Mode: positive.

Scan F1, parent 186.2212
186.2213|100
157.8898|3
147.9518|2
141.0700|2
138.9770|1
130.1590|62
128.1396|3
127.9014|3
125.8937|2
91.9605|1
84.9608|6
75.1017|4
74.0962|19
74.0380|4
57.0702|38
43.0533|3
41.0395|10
Composition C12H28N+; not identified further.
Peak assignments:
  41.0395: C3H5+ (C9H23N lost)
  43.0533: C3H7+ (C9H21N lost)
  57.0702: C4H9+ (C8H19N lost)
  74.0962: C4H12N+ (C8H16 lost)
  130.1590: C8H20N+ (C4H8 lost)
  186.2213: C12H28N+ (precursor)

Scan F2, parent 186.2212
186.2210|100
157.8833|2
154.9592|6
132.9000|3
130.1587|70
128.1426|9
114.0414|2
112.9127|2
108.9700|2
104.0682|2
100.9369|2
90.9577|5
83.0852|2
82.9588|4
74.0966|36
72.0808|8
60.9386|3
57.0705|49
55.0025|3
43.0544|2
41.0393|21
Composition C12H28N+; not identified further.
Peak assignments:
  41.0393: C3H5+ (C9H23N lost)
  57.0705: C4H9+ (C8H19N lost)
  72.0808: C4H10N+ (C8H18 lost)
  74.0966: C4H12N+ (C8H16 lost)
  128.1426: C8H18N+ (C4H10 lost)
  130.1587: C8H20N+ (C4H8 lost)
  186.2210: C12H28N+ (precursor)

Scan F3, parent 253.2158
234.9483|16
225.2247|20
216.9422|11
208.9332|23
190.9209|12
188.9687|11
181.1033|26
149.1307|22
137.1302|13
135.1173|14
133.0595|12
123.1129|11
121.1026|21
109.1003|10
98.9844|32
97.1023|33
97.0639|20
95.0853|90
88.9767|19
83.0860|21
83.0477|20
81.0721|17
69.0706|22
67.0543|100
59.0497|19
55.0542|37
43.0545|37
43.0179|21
Composition C16H29O2+; not identified further.
Peak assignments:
  43.0179: C2H3O+
  43.0545: C3H7+
  55.0542: C4H7+ (C12H22O2 lost)
  59.0497: C3H7O+ (C13H22O lost)
  67.0543: C5H7+ (C11H22O2 lost)
  69.0706: C5H9+ (C11H20O2 lost)
  83.0860: C6H11+ (C10H18O2 lost)
  95.0853: C7H11+ (C9H18O2 lost)
  97.0639: C6H9O+ (C10H20O lost)
  109.1003: C8H13+ (C8H16O2 lost)
  135.1173: C10H15+ (C6H14O2 lost)

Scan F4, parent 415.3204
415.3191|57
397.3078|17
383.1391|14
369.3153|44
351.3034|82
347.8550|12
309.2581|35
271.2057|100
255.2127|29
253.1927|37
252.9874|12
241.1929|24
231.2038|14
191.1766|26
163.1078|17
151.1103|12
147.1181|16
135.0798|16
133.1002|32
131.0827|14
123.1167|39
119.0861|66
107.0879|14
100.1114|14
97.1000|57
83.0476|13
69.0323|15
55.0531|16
Composition C27H43O3+; not identified further.
Peak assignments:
  55.0531: C4H7+
  69.0323: C4H5O+
  97.1000: C7H13+
  119.0861: C9H11+
  123.1167: C9H15+
  133.1002: C10H13+
  135.0798: C9H11O+
  271.2057: C19H27O+ (C8H16O2 lost)
  309.2581: C23H33+ (C4H10O3 lost)
  351.3034: C26H39+ (CH2O2 + H2O lost)
  369.3153: C26H41O+ (CH2O2 lost)
  397.3078: C27H41O2+ (H2O lost)
  415.3191: C27H43O3+ (precursor)

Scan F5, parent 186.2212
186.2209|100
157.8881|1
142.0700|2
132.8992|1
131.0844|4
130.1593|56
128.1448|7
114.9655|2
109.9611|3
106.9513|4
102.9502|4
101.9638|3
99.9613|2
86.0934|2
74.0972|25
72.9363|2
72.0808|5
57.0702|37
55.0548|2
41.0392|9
Composition C12H28N+; not identified further.
Peak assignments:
  41.0392: C3H5+ (C9H23N lost)
  57.0702: C4H9+ (C8H19N lost)
  72.0808: C4H10N+ (C8H18 lost)
  74.0972: C4H12N+ (C8H16 lost)
  130.1593: C8H20N+ (C4H8 lost)
  186.2209: C12H28N+ (precursor)

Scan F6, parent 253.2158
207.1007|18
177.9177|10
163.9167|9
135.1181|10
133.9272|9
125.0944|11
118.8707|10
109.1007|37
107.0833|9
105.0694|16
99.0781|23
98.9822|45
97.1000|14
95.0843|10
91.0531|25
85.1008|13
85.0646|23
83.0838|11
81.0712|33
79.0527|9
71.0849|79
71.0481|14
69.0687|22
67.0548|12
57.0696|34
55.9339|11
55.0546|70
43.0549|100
Composition C16H29O2+; not identified further.
Peak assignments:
  43.0549: C3H7+
  55.0546: C4H7+ (C12H22O2 lost)
  57.0696: C4H9+ (C12H20O2 lost)
  67.0548: C5H7+ (C11H22O2 lost)
  69.0687: C5H9+ (C11H20O2 lost)
  71.0481: C4H7O+ (C12H22O lost)
  71.0849: C5H11+ (C11H18O2 lost)
  85.0646: C5H9O+ (C11H20O lost)
  85.1008: C6H13+ (C10H16O2 lost)
  91.0531: C7H7+ (C9H22O2 lost)
  95.0843: C7H11+ (C9H18O2 lost)
  97.1000: C7H13+ (C9H16O2 lost)
  105.0694: C8H9+ (C8H20O2 lost)
  109.1007: C8H13+ (C8H16O2 lost)

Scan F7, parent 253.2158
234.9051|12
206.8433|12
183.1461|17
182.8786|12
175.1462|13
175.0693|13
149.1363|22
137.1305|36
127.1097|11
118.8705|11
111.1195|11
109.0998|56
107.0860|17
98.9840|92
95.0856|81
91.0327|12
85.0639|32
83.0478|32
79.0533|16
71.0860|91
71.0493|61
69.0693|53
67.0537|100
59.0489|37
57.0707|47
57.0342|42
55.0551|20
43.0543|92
Composition C16H29O2+; not identified further.
Peak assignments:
  43.0543: C3H7+
  55.0551: C4H7+ (C12H22O2 lost)
  57.0342: C3H5O+ (C13H24O lost)
  57.0707: C4H9+ (C12H20O2 lost)
  59.0489: C3H7O+ (C13H22O lost)
  67.0537: C5H7+ (C11H22O2 lost)
  69.0693: C5H9+ (C11H20O2 lost)
  71.0493: C4H7O+ (C12H22O lost)
  71.0860: C5H11+ (C11H18O2 lost)
  79.0533: C6H7+ (C10H22O2 lost)
  85.0639: C5H9O+ (C11H20O lost)
  95.0856: C7H11+ (C9H18O2 lost)
  107.0860: C8H11+ (C8H18O2 lost)

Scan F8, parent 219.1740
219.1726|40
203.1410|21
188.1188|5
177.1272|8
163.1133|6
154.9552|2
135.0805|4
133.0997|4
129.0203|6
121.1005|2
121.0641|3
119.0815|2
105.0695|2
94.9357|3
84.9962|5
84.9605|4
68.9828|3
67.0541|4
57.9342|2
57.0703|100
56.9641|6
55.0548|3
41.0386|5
Composition C15H23O+; not identified further.
Peak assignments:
  41.0386: C3H5+ (C12H18O lost)
  57.0703: C4H9+ (C11H14O lost)
  135.0805: C9H11O+ (C6H12 lost)
  177.1272: C12H17O+ (C3H6 lost)
  219.1726: C15H23O+ (precursor)
Structure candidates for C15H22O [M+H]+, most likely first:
  C=C1C=C(C(C)(C)C)C(=O)C(C(C)(C)C)=C1, p=0.17
  3,5-Di-tert-butylbenzaldehyde, CC(C)(C)c1cc(C=O)cc(C(C)(C)C)c1, p=0.05
  not listed, p=0.78

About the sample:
Organism: Homo sapiens
Instrument: 6545 Q-TOF LC/MS
Study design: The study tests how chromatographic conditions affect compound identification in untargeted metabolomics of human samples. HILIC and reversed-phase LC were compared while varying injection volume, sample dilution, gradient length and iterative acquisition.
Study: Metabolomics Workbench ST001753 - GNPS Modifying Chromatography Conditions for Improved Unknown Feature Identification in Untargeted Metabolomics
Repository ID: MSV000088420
